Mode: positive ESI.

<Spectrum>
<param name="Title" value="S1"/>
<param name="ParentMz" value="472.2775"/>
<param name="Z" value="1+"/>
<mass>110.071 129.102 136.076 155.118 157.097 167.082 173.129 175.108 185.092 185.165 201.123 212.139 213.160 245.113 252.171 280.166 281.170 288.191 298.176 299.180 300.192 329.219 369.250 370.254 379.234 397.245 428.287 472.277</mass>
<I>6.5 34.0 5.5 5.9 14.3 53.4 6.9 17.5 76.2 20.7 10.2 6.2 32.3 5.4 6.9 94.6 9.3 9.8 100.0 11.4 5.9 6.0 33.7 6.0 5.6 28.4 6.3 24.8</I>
<ion>"C5H8N3+" "" "C8H10NO+" "C8H15N2O+" "C7H13N2O2+" "C8H11N2O2+" "C8H17N2O2+" "C7H15N2O3+" "C8H13N2O3+" "C10H21N2O+" "C9H17N2O3+" "C10H18N3O2+" "C11H21N2O2+" "C10H17N2O5+" "C13H22N3O2+" "C14H22N3O3+" "" "C13H26N3O4+" "C14H24N3O4+" "" "C14H26N3O4+" "C15H29N4O4+" "C18H33N4O4+" "" "C19H31N4O4+ loss of C2H7NO3" "C19H33N4O5+ loss of C2H5NO2" "C20H38N5O5+ loss of CO2" "C21H38N5O7+ (precursor)"</ion>
</Spectrum>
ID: Likely formula C21H37N5O7 ([M+H]+, ion C21H38N5O7+). Retention time: 104 s.

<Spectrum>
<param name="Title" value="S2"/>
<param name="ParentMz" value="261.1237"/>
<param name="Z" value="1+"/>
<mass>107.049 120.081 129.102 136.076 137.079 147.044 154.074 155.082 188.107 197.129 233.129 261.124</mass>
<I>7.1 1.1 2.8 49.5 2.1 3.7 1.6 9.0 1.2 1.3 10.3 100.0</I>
<ion>"C7H7O+" "" "" "C8H10NO+" "" "C9H7O2+" "" "C7H11N2O2+" "C12H14NO+ loss of C2H3NO2" "" "C13H17N2O2+ loss of CO" "C14H17N2O3+ (precursor)"</ion>
</Spectrum>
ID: [M+H]+ of C14H16N2O3. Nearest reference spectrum cyclo(tyrosyl-prolyl), O=C1C(Cc2ccc(O)cc2)N=C(O)C2CCCN12; the fit is partial, so an isomer is as likely. Compound class: Organic acids and derivatives > Carboxylic acids and derivatives. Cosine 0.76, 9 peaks. Retention time: 93 s.

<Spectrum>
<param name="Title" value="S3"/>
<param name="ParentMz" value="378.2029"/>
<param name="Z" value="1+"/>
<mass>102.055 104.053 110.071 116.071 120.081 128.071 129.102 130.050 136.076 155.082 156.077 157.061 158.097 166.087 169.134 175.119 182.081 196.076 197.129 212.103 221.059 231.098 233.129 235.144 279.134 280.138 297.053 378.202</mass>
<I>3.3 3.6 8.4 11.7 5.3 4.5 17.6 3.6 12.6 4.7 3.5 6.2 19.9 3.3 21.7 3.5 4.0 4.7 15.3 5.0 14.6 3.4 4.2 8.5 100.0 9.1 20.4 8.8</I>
<ion>"" "" "C5H8N3+" "C5H10NO2+" "" "C6H10NO2+" "" "" "C8H10NO+" "C7H11N2O2+" "" "C6H9N2O3+" "C11H12N+" "" "C9H17N2O+" "" "C9H12NO3+" "C13H10NO+" "C10H17N2O2+" "C9H14N3O3+" "" "" "C13H17N2O2+" "C13H19N2O2+" "C14H19N2O4+ loss of C5H9NO" "" "" "C19H28N3O5+ (precursor)"</ion>
</Spectrum>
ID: Likely formula C19H27N3O5 ([M+H]+, ion C19H28N3O5+). Retention time: 105 s.

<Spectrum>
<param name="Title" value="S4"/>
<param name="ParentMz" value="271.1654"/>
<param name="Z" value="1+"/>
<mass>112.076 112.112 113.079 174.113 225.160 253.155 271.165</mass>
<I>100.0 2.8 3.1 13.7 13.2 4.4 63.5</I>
<ion>"C6H10NO+" "" "" "C8H16NO3+ loss of C5H7NO" "C12H21N2O2+ loss of CH2O2" "C13H21N2O3+ loss of H2O" "C13H23N2O4+ (precursor)"</ion>
</Spectrum>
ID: Likely formula C13H22N2O4 ([M+H]+, ion C13H23N2O4+). Class: Carboxylic acids and derivatives. Retention time: 88 s.

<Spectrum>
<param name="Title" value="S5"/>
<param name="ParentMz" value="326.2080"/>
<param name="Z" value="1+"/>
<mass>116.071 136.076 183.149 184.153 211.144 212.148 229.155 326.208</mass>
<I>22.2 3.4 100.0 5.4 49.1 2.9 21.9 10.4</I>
<ion>"C5H10NO2+" "" "C10H19N2O+" "" "C11H19N2O2+" "" "C11H21N2O3+ loss of C5H7NO" "C16H28N3O4+ (precursor)"</ion>
</Spectrum>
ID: Likely formula C16H27N3O4 ([M+H]+, ion C16H28N3O4+). Retention time: 109 s.
Chance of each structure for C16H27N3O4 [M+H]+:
  0.47 Pro-Ile-Pro, CCC(C)C(NC(=O)C1CCCN1)C(=O)N1CCCC1C(=O)O
  0.14 Pro-Leu-Pro, CC(C)CC(NC(=O)C1CCCN1)C(=O)N1CCCC1C(=O)O
  0.39 none of these

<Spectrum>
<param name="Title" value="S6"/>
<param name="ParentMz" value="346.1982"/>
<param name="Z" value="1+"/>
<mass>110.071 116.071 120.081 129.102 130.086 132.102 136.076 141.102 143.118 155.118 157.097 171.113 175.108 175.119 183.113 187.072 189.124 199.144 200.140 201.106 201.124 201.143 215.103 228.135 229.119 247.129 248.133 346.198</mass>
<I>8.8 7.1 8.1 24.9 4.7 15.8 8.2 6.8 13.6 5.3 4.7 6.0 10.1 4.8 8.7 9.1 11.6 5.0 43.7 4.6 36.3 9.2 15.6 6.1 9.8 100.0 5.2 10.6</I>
<ion>"C5H8N3+" "C5H10NO2+" "" "" "C6H12NO2+" "C6H14NO2+" "C8H10NO+" "C7H13N2O+" "C7H15N2O+" "C8H15N2O+" "C7H13N2O2+" "C8H15N2O2+" "C7H15N2O3+" "" "C9H15N2O2+" "C7H11N2O4+" "C8H17N2O3+" "C10H19N2O2+" "C9H18N3O2+" "" "C9H17N2O3+" "" "C9H15N2O4+" "C10H18N3O3+" "C10H17N2O4+" "C10H19N2O5+ loss of C5H9NO" "" "C15H28N3O6+ (precursor)"</ion>
</Spectrum>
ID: Likely formula C15H27N3O6 ([M+H]+, ion C15H28N3O6+). Retention time: 100 s.

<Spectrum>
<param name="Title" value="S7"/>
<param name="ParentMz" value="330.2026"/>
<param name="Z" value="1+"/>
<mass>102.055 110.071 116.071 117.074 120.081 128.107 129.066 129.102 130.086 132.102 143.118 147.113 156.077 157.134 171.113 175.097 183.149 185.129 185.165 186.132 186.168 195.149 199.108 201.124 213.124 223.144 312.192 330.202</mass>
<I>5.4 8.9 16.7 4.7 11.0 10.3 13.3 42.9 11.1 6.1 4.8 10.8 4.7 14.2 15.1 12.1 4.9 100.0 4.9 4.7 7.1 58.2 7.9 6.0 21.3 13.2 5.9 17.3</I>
<ion>"C4H8NO2+" "C5H8N3+" "C5H10NO2+" "" "" "C7H14NO+" "C5H9N2O2+" "" "C6H12NO2+" "C6H14NO2+" "C7H15N2O+" "C6H15N2O2+" "C6H10N3O2+" "C8H17N2O+" "C8H15N2O2+" "C8H15O4+" "C10H19N2O+" "C9H17N2O2+" "C10H21N2O+" "" "" "C11H19N2O+" "C9H15N2O3+" "C9H17N2O3+" "C10H17N2O3+" "C12H19N2O2+" "C15H26N3O4+ loss of H2O" "C15H28N3O5+ (precursor)"</ion>
</Spectrum>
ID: Likely formula C15H27N3O5 ([M+H]+, ion C15H28N3O5+). Class: Carboxylic acids and derivatives. Retention time: 110 s.

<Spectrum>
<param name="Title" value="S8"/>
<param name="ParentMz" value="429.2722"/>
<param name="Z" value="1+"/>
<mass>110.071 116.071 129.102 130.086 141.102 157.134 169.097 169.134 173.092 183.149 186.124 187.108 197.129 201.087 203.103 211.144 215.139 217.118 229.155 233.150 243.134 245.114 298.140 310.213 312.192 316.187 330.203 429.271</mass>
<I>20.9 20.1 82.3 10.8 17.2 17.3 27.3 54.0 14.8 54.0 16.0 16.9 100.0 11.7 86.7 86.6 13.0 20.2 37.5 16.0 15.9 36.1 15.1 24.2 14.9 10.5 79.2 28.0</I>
<ion>"C5H8N3+" "C5H10NO2+" "" "C6H12NO2+" "C7H13N2O+" "C8H17N2O+" "C8H13N2O2+" "C9H17N2O+" "C7H13N2O3+" "C10H19N2O+" "C8H16N3O2+" "C8H15N2O3+" "C10H17N2O2+" "C8H13N2O4+" "C8H15N2O4+" "C11H19N2O2+" "C10H19N2O3+" "C9H17N2O4+" "C11H21N2O3+" "C10H21N2O4+" "C11H19N2O4+" "C10H17N2O5+" "C13H20N3O5+" "C16H28N3O3+" "C15H26N3O4+" "C14H26N3O5+" "C15H28N3O5+ loss of C5H9NO" "C20H37N4O6+ (precursor)"</ion>
</Spectrum>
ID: Ion formula C20H37N4O6+; adduct and structure open. Retention time: 97 s.

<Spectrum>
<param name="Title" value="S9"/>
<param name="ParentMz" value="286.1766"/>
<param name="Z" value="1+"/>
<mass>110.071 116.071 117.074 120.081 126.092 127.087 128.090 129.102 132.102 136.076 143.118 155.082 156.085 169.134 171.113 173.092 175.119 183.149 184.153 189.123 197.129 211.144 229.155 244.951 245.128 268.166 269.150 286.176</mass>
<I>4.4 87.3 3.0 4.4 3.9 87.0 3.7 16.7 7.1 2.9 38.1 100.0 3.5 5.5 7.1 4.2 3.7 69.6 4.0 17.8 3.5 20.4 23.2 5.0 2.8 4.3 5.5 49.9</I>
<ion>"C5H8N3+" "C5H10NO2+" "" "" "" "C6H11N2O+" "" "" "C6H14NO2+" "" "C7H15N2O+" "C7H11N2O2+" "" "C9H17N2O+" "C8H15N2O2+" "C7H13N2O3+" "" "C10H19N2O+" "" "C8H17N2O3+ loss of C5H7NO" "" "C11H19N2O2+ loss of C2H5NO2" "C11H21N2O3+ loss of C2H3NO" "" "" "C13H22N3O3+ loss of H2O" "C13H21N2O4+ loss of NH3" "C13H24N3O4+ (precursor)"</ion>
</Spectrum>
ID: Likely formula C13H23N3O4 ([M+H]+, ion C13H24N3O4+). Class: Polypeptides. Retention time: 88 s.
Chance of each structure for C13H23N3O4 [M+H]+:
  0.20 Gly-Pro-Ile, CCC(C)C(NC(=O)C1CCCN1C(=O)CN)C(=O)O
  0.17 Gly-Pro-Leu, CC(C)CC(NC(=O)C1CCCN1C(=O)CN)C(=O)O
  0.63 none of these

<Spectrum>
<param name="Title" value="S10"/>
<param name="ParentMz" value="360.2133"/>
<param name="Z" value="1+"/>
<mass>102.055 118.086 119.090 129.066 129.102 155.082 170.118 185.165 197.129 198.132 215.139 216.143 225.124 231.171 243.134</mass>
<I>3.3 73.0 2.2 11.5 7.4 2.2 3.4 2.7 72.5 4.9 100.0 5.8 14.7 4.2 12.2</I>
<ion>"" "C5H12NO2+" "" "C5H9N2O2+" "" "" "" "" "C10H17N2O2+" "" "C10H19N2O3+" "" "C11H17N2O3+" "C11H23N2O3+" "C11H19N2O4+"</ion>
</Spectrum>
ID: Likely formula C16H29N3O6 ([M+H]+, ion C16H30N3O6+). Retention time: 101 s.
Chance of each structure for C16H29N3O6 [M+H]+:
  0.20 Glu-Leu-Val, CC(C)CC(NC(=O)C(N)CCC(=O)O)C(=O)NC(C(=O)O)C(C)C
  0.07 Glu-Ile-Val, CCC(C)C(NC(=O)C(N)CCC(=O)O)C(=O)NC(C(=O)O)C(C)C
  0.73 none of these

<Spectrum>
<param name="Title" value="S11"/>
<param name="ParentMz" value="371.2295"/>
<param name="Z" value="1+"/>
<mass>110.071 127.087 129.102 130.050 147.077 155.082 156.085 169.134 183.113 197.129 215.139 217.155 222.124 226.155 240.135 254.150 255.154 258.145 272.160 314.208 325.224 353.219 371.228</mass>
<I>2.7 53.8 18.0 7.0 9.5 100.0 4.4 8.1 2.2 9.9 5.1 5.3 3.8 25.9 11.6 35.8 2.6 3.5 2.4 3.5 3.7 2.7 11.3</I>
<ion>"" "C6H11N2O+" "" "C5H8NO3+" "C5H11N2O3+" "C7H11N2O2+" "" "C9H17N2O+" "" "C10H17N2O2+" "C10H19N2O3+" "C10H21N2O3+" "" "C11H20N3O2+" "C11H18N3O3+" "C12H20N3O3+" "" "" "" "" "" "" "C17H31N4O5+ (precursor)"</ion>
</Spectrum>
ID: Likely formula C17H30N4O5 ([M+H]+, ion C17H31N4O5+). Retention time: 94 s.

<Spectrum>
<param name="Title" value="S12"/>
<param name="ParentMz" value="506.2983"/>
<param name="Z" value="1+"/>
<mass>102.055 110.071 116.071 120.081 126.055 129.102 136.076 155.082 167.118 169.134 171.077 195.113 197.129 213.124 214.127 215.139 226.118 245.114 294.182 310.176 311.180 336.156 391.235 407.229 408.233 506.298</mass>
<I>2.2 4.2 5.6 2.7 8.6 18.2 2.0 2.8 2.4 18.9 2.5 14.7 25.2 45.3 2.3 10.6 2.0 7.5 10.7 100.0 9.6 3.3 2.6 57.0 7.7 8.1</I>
<ion>"" "C5H8N3+" "C5H10NO2+" "" "C6H8NO2+" "" "" "" "" "C9H17N2O+" "" "C10H15N2O2+" "C10H17N2O2+" "C10H17N2O3+" "" "C10H19N2O3+" "" "C10H17N2O5+" "C15H24N3O3+" "C15H24N3O4+" "" "" "" "C20H31N4O5+ loss of C5H9NO" "" "C25H40N5O6+ (precursor)"</ion>
</Spectrum>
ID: Likely formula C25H39N5O6 ([M+H]+, ion C25H40N5O6+). Retention time: 97 s.
Chance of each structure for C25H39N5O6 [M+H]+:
  0.20 CC(C)C(N)C(=O)N1CCCC1C(=O)N1CCCC1C(=O)N1CCCC1C(=O)N1CCCC1C(=O)O (in silico)
  0.80 none of these

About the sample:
Organism: Pseudomonas sp. OV529
MS platform: Q Exactive
Method: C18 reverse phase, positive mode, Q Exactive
Extract: methanol-water (1:1)
Material: culture supernatant
Strain: Pseudomonas sp. OV529
Medium: R2A
Data set: Populus trees 153 microbial isolates
Accession: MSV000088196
